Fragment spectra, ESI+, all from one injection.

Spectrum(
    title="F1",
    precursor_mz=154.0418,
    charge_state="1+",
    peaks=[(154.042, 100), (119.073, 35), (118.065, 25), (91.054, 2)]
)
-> Ion formula C8H9ClN+; adduct and structure open. Retention 11.7 min.
Possible structures for C8H8ClN [M+H]+ (probability): 5-chloro-2,3-dihydro-1H-indole, Clc1ccc2c(c1)CCN2 (0.12) | 4-chloro-2,3-dihydro-1H-indole, Clc1cccc2c1CCN2 (0.08) | 7-chloro-2,3-dihydro-1H-indole, Clc1cccc2c1NCC2 (0.07) | 6-chloro-2,3-dihydro-1H-indole, Clc1ccc2c(c1)NCC2 (0.03) | something else (0.70)

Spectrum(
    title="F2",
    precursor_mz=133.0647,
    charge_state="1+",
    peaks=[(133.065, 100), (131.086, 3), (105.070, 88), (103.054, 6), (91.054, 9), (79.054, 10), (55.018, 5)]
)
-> Ion formula C9H9O+; adduct and structure open. Retention 11.8 min.

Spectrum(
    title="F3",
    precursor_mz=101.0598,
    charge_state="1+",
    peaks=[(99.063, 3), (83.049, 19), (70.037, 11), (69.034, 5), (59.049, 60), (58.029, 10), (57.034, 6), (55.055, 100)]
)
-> Assigned ions: 83.049 C5H7O+, 59.049 C3H7O+, 57.034 C3H5O+, 55.055 C4H7+. Ion formula C5H9O2+; adduct and structure open. Retention 11.8 min.

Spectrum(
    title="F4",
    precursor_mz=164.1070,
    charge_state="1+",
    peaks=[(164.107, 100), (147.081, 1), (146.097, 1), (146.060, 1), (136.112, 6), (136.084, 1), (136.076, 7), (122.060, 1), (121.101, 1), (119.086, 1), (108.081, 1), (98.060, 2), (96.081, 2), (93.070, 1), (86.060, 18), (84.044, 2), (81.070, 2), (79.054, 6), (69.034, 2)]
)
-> Ion formula C10H14NO+; adduct and structure open. Retention 11.9 min.

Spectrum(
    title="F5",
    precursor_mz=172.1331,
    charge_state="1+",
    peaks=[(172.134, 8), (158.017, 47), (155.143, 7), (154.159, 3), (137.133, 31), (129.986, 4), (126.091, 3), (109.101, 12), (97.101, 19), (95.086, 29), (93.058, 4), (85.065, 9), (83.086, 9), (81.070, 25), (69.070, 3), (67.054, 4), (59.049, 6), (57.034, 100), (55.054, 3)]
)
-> Ion formula C9H18NO2+; adduct and structure open. Retention 11.9 min.

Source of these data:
Acquired on: Q Exactive HF
Material: river surface water
Setting: river, Luxembourg monitoring
Extract: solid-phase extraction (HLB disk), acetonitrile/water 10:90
Method: LC-HRMS Q Exactive HF, positive mode
Data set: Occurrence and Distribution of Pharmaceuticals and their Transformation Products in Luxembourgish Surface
